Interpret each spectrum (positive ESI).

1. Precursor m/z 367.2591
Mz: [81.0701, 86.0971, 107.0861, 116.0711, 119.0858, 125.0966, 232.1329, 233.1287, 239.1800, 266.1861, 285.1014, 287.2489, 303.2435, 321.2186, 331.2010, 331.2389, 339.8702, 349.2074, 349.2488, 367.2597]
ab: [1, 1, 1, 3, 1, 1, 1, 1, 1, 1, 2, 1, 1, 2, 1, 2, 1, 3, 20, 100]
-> Ion formula probably C20H35N2O4+. Estimated probability 0.67. Retention time: 233 s.
Structure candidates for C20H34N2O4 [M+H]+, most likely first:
  CCCCCCC1CCC2(NC(=O)NC2=O)C1CCCCCCC(=O)O: 31%
  CCCCCC(O)C=CC1C(O)CC2N=C(NCCCCC(=O)O)CC21 (in silico): 6%
  O=C(CN1CCCC(C(=O)C2CCCCC2)C1)C1CCC(N(O)O)CC1: 3%
  other: 60%
Assigned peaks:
  m/z 367.2597 C20H35N2O4+ (precursor)
  m/z 349.2488 C20H33N2O3+ (loss of H2O)
  m/z 331.2389 C20H31N2O2+ (loss of 2 H2O)
  m/z 321.2186 C18H29N2O3+ (loss of C2H6O)
  m/z 119.0858 C9H11+
  m/z 116.0711 C5H10NO2+

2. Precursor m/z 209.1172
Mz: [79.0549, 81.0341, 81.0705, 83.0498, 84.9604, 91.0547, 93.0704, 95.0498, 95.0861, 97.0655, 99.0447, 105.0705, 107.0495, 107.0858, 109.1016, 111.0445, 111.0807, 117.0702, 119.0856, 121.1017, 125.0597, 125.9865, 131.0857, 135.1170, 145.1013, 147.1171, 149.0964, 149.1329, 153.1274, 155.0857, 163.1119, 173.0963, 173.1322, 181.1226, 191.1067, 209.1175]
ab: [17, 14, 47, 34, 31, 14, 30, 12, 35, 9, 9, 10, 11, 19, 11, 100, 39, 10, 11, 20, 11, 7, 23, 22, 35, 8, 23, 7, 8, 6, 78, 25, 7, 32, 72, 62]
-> The ion is C12H17O3+. Estimated probability 1.00. Retention time: 232 s.
Assigned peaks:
  m/z 209.1175 C12H17O3+ (precursor)
  m/z 191.1067 C12H15O2+ (loss of H2O)
  m/z 181.1226 C11H17O2+ (loss of CO)
  m/z 173.0963 C12H13O+ (loss of 2 H2O)
  m/z 163.1119 C11H15O+ (loss of CH2O2)
  m/z 155.0857 C12H11+ (loss of 3 H2O)
  m/z 153.1274 C10H17O+ (loss of C2O2)
  m/z 149.0964 C10H13O+ (loss of C2H4O2)
  m/z 145.1013 C11H13+ (loss of CH2O2 + H2O)
  m/z 131.0857 C10H11+ (loss of C2H6O3)
  m/z 125.0597 C7H9O2+ (loss of C5H8O)
  m/z 119.0856 C9H11+ (loss of C3H6O3)
  m/z 117.0702 C9H9+ (loss of C3H8O3)
  m/z 111.0807 C7H11O+ (loss of C5H6O2)
  m/z 111.0445 C6H7O2+ (loss of C6H10O)
  m/z 109.1016 C8H13+ (loss of C4H4O3)
  m/z 107.0858 C8H11+ (loss of C4H6O3)
  m/z 107.0495 C7H7O+ (loss of C5H10O2)
  m/z 105.0705 C8H9+ (loss of C4H8O3)
  m/z 99.0447 C5H7O2+ (loss of C7H10O)
  m/z 97.0655 C6H9O+ (loss of C6H8O2)
  m/z 95.0861 C7H11+ (loss of C5H6O3)
  m/z 95.0498 C6H7O+ (loss of C6H10O2)
  m/z 93.0704 C7H9+ (loss of C5H8O3)
  m/z 91.0547 C7H7+ (loss of C5H10O3)
  m/z 83.0498 C5H7O+ (loss of C7H10O2)
  m/z 81.0705 C6H9+ (loss of C6H8O3)
  m/z 81.0341 C5H5O+ (loss of C7H12O2)
  m/z 79.0549 C6H7+ (loss of C6H10O3)

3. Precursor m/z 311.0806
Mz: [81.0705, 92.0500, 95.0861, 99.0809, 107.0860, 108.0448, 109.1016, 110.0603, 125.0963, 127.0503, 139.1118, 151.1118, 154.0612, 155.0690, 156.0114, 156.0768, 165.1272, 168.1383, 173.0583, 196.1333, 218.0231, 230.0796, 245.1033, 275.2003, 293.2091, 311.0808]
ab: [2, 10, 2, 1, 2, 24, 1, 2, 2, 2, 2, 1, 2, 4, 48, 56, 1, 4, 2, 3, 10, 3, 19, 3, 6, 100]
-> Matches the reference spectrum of Sulfadimethoxine. Formula C12H14N4O4S, ion [M+H]+, structure COc1cc(NS(=O)(=O)c2ccc(N)cc2)nc(OC)n1. Compound class: Benzenoids / Benzene and substituted derivatives. Retention time: 232 s.
Assigned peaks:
  m/z 311.0808 C12H15N4O4S+ (precursor)
  m/z 245.1033 C12H13N4O2+ (loss of H2O2S)
  m/z 218.0231 C6H8N3O4S+ from *S(=O)(=O)Nc1cc(OC)nc(OC)n1
  m/z 156.0768 C6H10N3O2+ from *Nc1cc(OC)nc(OC)n1
  m/z 156.0114 C6H6NO2S+ from *S(=O)(=O)c1ccc(N)cc1
  m/z 154.0612 C6H8N3O2+ from *Nc1cc(OC)nc(OC)n1
  m/z 127.0503 C5H7N2O2+ (loss of C7H8N2O2S)
  m/z 110.0603 C6H8NO+
  m/z 108.0448 C6H6NO+
  m/z 92.0500 C6H6N+ from *c1ccc(N)cc1

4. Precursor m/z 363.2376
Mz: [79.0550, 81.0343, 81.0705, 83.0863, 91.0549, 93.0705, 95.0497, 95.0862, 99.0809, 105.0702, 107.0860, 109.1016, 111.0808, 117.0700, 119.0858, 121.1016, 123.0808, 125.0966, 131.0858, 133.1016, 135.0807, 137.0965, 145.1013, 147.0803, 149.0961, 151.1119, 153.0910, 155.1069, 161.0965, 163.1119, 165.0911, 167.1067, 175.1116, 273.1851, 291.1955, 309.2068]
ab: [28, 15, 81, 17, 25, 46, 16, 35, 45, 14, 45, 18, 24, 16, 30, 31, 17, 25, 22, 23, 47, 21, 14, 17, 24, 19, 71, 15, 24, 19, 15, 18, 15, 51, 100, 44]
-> C18H35O7+; most likely C18H34O7 as [M+H]+. No structure assigned. Estimated probability 0.96. Retention time: 234 s.
Assigned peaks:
  m/z 309.2068 C18H29O4+ (loss of 3 H2O)
  m/z 291.1955 C18H27O3+ (loss of H8O4)
  m/z 273.1851 C18H25O2+ (loss of H10O5)
  m/z 175.1116 C12H15O+ (loss of C6H20O6)
  m/z 167.1067 C10H15O2+ (loss of C8H20O5)
  m/z 165.0911 C10H13O2+ (loss of C8H22O5)
  m/z 163.1119 C11H15O+
  m/z 161.0965 C11H13O+
  m/z 155.1069 C9H15O2+
  m/z 153.0910 C9H13O2+
  m/z 151.1119 C10H15O+
  m/z 149.0961 C10H13O+
  m/z 147.0803 C10H11O+
  m/z 145.1013 C11H13+
  m/z 137.0965 C9H13O+
  m/z 135.0807 C9H11O+
  m/z 131.0858 C10H11+
  m/z 125.0966 C8H13O+
  m/z 123.0808 C8H11O+
  m/z 119.0858 C9H11+
  m/z 117.0700 C9H9+
  m/z 111.0808 C7H11O+
  m/z 109.1016 C8H13+
  m/z 107.0860 C8H11+
  m/z 105.0702 C8H9+
  m/z 99.0809 C6H11O+
  m/z 95.0862 C7H11+
  m/z 95.0497 C6H7O+
  m/z 93.0705 C7H9+
  m/z 91.0549 C7H7+
  m/z 83.0863 C6H11+
  m/z 81.0705 C6H9+
  m/z 81.0343 C5H5O+
  m/z 79.0550 C6H7+

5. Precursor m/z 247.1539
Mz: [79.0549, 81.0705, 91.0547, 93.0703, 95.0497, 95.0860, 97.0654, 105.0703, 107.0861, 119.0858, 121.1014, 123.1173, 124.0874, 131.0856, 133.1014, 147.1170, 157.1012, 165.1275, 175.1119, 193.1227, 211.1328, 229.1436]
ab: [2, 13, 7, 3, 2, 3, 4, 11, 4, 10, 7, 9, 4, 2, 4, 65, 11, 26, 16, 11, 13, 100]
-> C12H23O5+; most likely C12H22O5 as [M+H]+. No structure assigned. Estimated probability 1.00. Retention time: 233 s.
Structure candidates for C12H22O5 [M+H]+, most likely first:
  3-hydroxydodecanedioic acid, O=C(O)CCCCCCCCC(O)CC(=O)O: 43%
  6-hydroxydodecanedioic acid, O=C(O)CCCCCC(O)CCCCC(=O)O: 8%
  5-hydroxydodecanedioic acid, O=C(O)CCCCCCC(O)CCCC(=O)O: 5%
  other: 44%
Assigned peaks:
  m/z 229.1436 C12H21O4+ (loss of H2O)
  m/z 211.1328 C12H19O3+ (loss of 2 H2O)
  m/z 193.1227 C12H17O2+ (loss of 3 H2O)
  m/z 175.1119 C12H15O+ (loss of H8O4)
  m/z 165.1275 C11H17O+ (loss of CH6O4)
  m/z 157.1012 C12H13+ (loss of H10O5)
  m/z 123.1173 C9H15+ (loss of C3H8O5)
  m/z 119.0858 C9H11+ (loss of C3H12O5)
  m/z 107.0861 C8H11+ (loss of C4H12O5)
  m/z 105.0703 C8H9+ (loss of C4H14O5)
  m/z 91.0547 C7H7+ (loss of C5H16O5)
  m/z 81.0705 C6H9+ (loss of C6H14O5)

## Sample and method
Source: Mus musculus
Acquired on: Q Exactive
This injection: health: healthy; treatment: iron-supplemented diet (0.6% Fe); extract: methanol-water (4:1); material: feces; method: C18 reverse phase, ESI positive, Q Exactive, microflow; time: day 68
Data set: 09182020 Mouse diet study microflow
